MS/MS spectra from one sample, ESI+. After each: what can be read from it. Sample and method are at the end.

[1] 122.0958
122.0958/100.0 [C8H12N+ (precursor)]  107.0728/25.0 [C7H9N+•]
79.0541/18.3 [C6H7+ (loss of C2H5N)]  106.0638/14.6 [C7H8N+ (loss of CH4)]
95.0485/10.4  120.0806/9.8
77.0381/7.4 [C6H5+ (loss of C2H7N)]  81.0677/4.4
108.0745/4.4
Annotation: Ion C8H12N+, likely [M+H]+ of C8H11N; structure open. Observed at 6.6 min.
Possible structures for C8H11N [M+H]+ (probability): 21% 2,4,6-Trimethylpyridine, Cc1cc(C)nc(C)c1; 4% 3,5-Xylidine, Cc1cc(C)cc(N)c1; 3% 2,3-Xylidine, Cc1cccc(N)c1C; 3% 2,4-Dimethylaniline, Cc1ccc(N)c(C)c1; 69% none of these

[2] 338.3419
338.3417/100.0 [C22H44NO+ (precursor)]  135.1163/96.3 [C10H15+]
114.0915/95.4 [C6H12NO+]  83.0856/82.0 [C6H11+]
256.2629/81.2  97.1006/76.0 [C7H13+]
149.1322/75.1 [C11H17+]  107.0850/72.7 [C8H11+]
303.3066/69.3  95.0856/69.2 [C7H11+]
100.0752/57.4 [C5H10NO+]  81.0700/55.2 [C6H9+]
97.0645/52.6 [C6H9O+]  209.0780/51.8
163.1474/47.3 [C12H19+]  111.0795/47.1 [C7H11O+]
109.0997/46.1  121.1020/45.1 [C9H13+]
321.3149/42.0 [C22H41O+ (loss of NH3)]  125.0963/40.9 [C8H13O+]
111.1170/39.9 [C8H15+]  93.0705/37.6 [C7H9+]
153.1269/37.1 [C10H17O+]  142.1215/35.4 [C8H16NO+]
139.1107/32.1 [C9H15O+]  167.1402/28.8
177.1649/27.4  128.1058/26.6 [C7H14NO+]
123.1162/24.0 [C9H15+]  69.0696/23.2 [C5H9+]
79.0546/23.1  156.1369/22.7 [C9H18NO+]
183.0617/22.2  137.1328/21.2 [C10H17+]
296.3308/18.0  86.0607/17.1 [C4H8NO+]
Annotation: Level 3: C22H43NO | [M+H]+ | FA 22:1 amide or isomer. Observed at 6.8 min.

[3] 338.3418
83.0856/100.0 [C6H11+]  97.1006/95.3 [C7H13+]
135.1167/83.7 [C10H15+]  121.1002/74.5 [C9H13+]
107.0846/69.5 [C8H11+]  95.0846/59.9 [C7H11+]
149.1317/56.8 [C11H17+]  97.0641/54.6 [C6H9O+]
338.3427/52.1 [C22H44NO+ (precursor)]  114.0907/51.9 [C6H12NO+]
109.1015/49.8 [C8H13+]  100.0757/48.2 [C5H10NO+]
69.0698/44.7 [C5H9+]  111.0804/37.7 [C7H11O+]
139.1111/37.6 [C9H15O+]  125.0950/36.8 [C8H13O+]
256.2623/36.6 [C16H34NO+ (loss of C6H10)]  321.3152/35.6 [C22H41O+ (loss of NH3)]
81.0695/35.4 [C6H9+]  123.1159/35.1 [C9H15+]
303.3056/34.4 [C22H39+ (loss of H2O + NH3)]  93.0703/33.7 [C7H9+]
128.1065/32.6 [C7H14NO+]  111.1161/31.4 [C8H15+]
163.1466/30.6 [C12H19+]  209.0788/28.5
177.1637/21.7 [C13H21+]  86.0600/19.2 [C4H8NO+]
205.1968/17.6  184.1702/17.6 [C11H22NO+]
156.1375/17.2 [C9H18NO+]  142.1211/17.0 [C8H16NO+]
304.3072/16.7  137.1305/14.3
71.0852/14.3 [C5H11+]  191.1790/14.2
Annotation: Ion formula C22H44NO+; adduct and structure open. Observed at 6.9 min.

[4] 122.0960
122.0962/100.0 [C8H12N+ (precursor)]  106.0649/25.0 [C7H8N+ (loss of CH4)]
79.0545/24.9 [C6H7+ (loss of C2H5N)]  107.0717/16.6 [C7H9N+•]
120.0803/10.8  108.0754/8.5
105.0439/7.6  77.0382/5.7 [C6H5+ (loss of C2H7N)]
81.0691/3.3 [C6H9+ (loss of C2H3N)]  95.0476/1.9
92.0498/1.9 [C6H6N+ (loss of C2H6)]
Annotation: Ion C8H12N+, likely [M+H]+ of C8H11N; structure open. Observed at 7.2 min.
Possible structures for C8H11N [M+H]+ (probability): 21% 2,4,6-Trimethylpyridine, Cc1cc(C)nc(C)c1; 4% 3,5-Xylidine, Cc1cc(C)cc(N)c1; 3% 2,3-Xylidine, Cc1cccc(N)c1C; 3% 2,4-Dimethylaniline, Cc1ccc(N)c(C)c1; 69% none of these

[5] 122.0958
122.0958/100.0 [C8H12N+ (precursor)]  106.0650/34.9 [C7H8N+ (loss of CH4)]
107.0726/17.8 [C7H9N+•]  79.0540/15.2 [C6H7+ (loss of C2H5N)]
120.0779/12.2  81.0692/7.8 [C6H9+ (loss of C2H3N)]
105.0445/6.7  77.0398/5.7
108.0755/4.4  80.0499/3.6 [C5H6N+ (loss of C3H6)]
95.0434/2.4  92.0496/2.2 [C6H6N+ (loss of C2H6)]
Annotation: Ion C8H12N+, likely [M+H]+ of C8H11N; structure open. Observed at 7.3 min.
Possible structures for C8H11N [M+H]+ (probability): 21% 2,4,6-Trimethylpyridine, Cc1cc(C)nc(C)c1; 4% 3,5-Xylidine, Cc1cc(C)cc(N)c1; 3% 2,3-Xylidine, Cc1cccc(N)c1C; 3% 2,4-Dimethylaniline, Cc1ccc(N)c(C)c1; 69% none of these

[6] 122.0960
122.0954/100.0 [C8H12N+ (precursor)]  106.0640/27.6 [C7H8N+ (loss of CH4)]
107.0721/20.6 [C7H9N+•]  79.0550/20.5 [C6H7+ (loss of C2H5N)]
120.0812/9.1  77.0395/6.1 [C6H5+ (loss of C2H7N)]
105.0450/4.6  80.0480/2.5 [C5H6N+ (loss of C3H6)]
80.0630/2.1  91.0379/1.9
Annotation: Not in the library, but it fragments like 3,4-Diaminotoluene (Cc1ccc(N)c(N)c1) offset by -0.9952 = +CH -N. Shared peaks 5, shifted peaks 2. Likely C8H11N, observed as [M+H]+. Treat the relationship as a lead only. Observed at 7.8 min.

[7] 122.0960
122.0958/100.0 [C8H12N+ (precursor)]  107.0719/28.2 [C7H9N+•]
106.0644/24.0 [C7H8N+ (loss of CH4)]  79.0542/16.3 [C6H7+ (loss of C2H5N)]
120.0809/10.1  80.0586/6.2
108.0778/5.2  105.0442/4.8
95.0509/4.6  77.0390/3.5 [C6H5+ (loss of C2H7N)]
81.0682/3.0
Annotation: Level 3: related to the [M+H]+ ion of 3,5-Dimethylpyridine, Cc1cncc(C)c1, with +CH2 (+14.0157 Da). 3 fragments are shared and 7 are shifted. Formula C8H11N, [M+H]+. Probably one more CH2 (methylated form or homolog); the site is not known. The formula is firmer than the structure. Observed at 8.5 min.

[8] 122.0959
122.0959/100.0 [C8H12N+ (precursor)]  107.0717/33.1 [C7H9N+•]
106.0650/30.5 [C7H8N+ (loss of CH4)]  79.0539/21.9 [C6H7+ (loss of C2H5N)]
120.0796/11.1  77.0375/6.5 [C6H5+ (loss of C2H7N)]
105.0457/6.3  92.0498/3.5 [C6H6N+ (loss of C2H6)]
80.0532/3.5  95.0471/2.6
108.0785/2.4  81.0571/2.2
Annotation: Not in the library, but it fragments like 3,5-Dimethylpyridine (Cc1cncc(C)c1) offset by +14.0157 = +CH2. (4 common, 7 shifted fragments) Formula C8H11N, [M+H]+. Suggests one more CH2 (methylated form or homolog). Treat the relationship as a lead only. Observed at 8.5 min.

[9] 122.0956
122.0957/100.0 [C8H12N+ (precursor)]  106.0649/30.0 [C7H8N+ (loss of CH4)]
107.0720/19.3 [C7H9N+•]  120.0802/14.7
79.0539/14.0 [C6H7+ (loss of C2H5N)]  105.0443/6.9
81.0685/5.1 [C6H9+ (loss of C2H3N)]  77.0397/4.2
95.0480/3.2  80.0505/1.9 [C5H6N+ (loss of C3H6)]
83.0607/1.7  94.0633/1.6
92.0483/1.4 [C6H6N+ (loss of C2H6)]  91.0534/1.4 [C7H7+ (loss of CH5N)]
108.0754/1.4  103.0534/1.1
91.0438/1.1
Annotation: Ion formula C8H12N+; adduct and structure open. Observed at 9.1 min.

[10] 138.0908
138.0903/100.0 [C8H12NO+ (precursor)]  121.0875/26.3 [C8H11N+•]
95.0716/18.4  94.0637/14.7 [C6H8N+ (loss of C2H4O)]
108.0794/12.1 [C7H10N+ (loss of CH2O)]  120.0795/10.7 [C8H10N+ (loss of H2O)]
136.1103/9.0  105.0455/5.8
77.0375/5.5 [C6H5+ (loss of C2H7NO)]  136.0746/5.2
96.0779/3.6  122.0898/2.7
123.0096/2.6  109.0804/2.6
95.0495/2.5 [C6H7O+ (loss of C2H5N)]  104.0472/2.5
Annotation: Ion C8H12NO+, likely [M+H]+ of C8H11NO; structure open. Observed at 9.1 min.

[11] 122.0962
122.0955/100.0 [C8H12N+ (precursor)]  106.0644/25.7 [C7H8N+ (loss of CH4)]
79.0551/17.1 [C6H7+ (loss of C2H5N)]  107.0716/17.0 [C7H9N+•]
120.0806/11.6  105.0439/6.5
77.0388/3.6 [C6H5+ (loss of C2H7N)]  108.0771/3.1
95.0489/3.0  81.0688/2.5 [C6H9+ (loss of C2H3N)]
80.0533/2.4  105.0680/1.4
93.0687/1.3 [C7H9+ (loss of CH3N)]  82.0648/1.3 [C5H8N+ (loss of C3H4)]
94.0620/1.3
Annotation: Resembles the [M+H]+ spectrum of 3,5-Dimethylpyridine (Cc1cncc(C)c1, m/z 108.0808); the precursor differs by +CH2. 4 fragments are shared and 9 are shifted. Ion C8H12N+, neutral C8H11N. Most simply one more CH2 (methylated form or homolog), position undetermined. Treat the relationship as a lead only. Observed at 9.2 min.

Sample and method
Organism or sample type: TricholomaMatsutake
Mass spectrometer: impact HD
Study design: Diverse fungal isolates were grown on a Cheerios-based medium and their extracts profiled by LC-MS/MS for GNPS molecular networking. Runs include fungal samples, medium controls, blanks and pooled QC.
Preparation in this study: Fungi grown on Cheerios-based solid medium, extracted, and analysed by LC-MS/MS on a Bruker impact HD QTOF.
This injection: material: fungal culture extract; medium: Cheerios-based medium
Title: Metabolomic fungi samples grown on a Cheerios-based medium UPDATED
Tags: Metabolomic, fungi, Microbes, Cheerios
MassIVE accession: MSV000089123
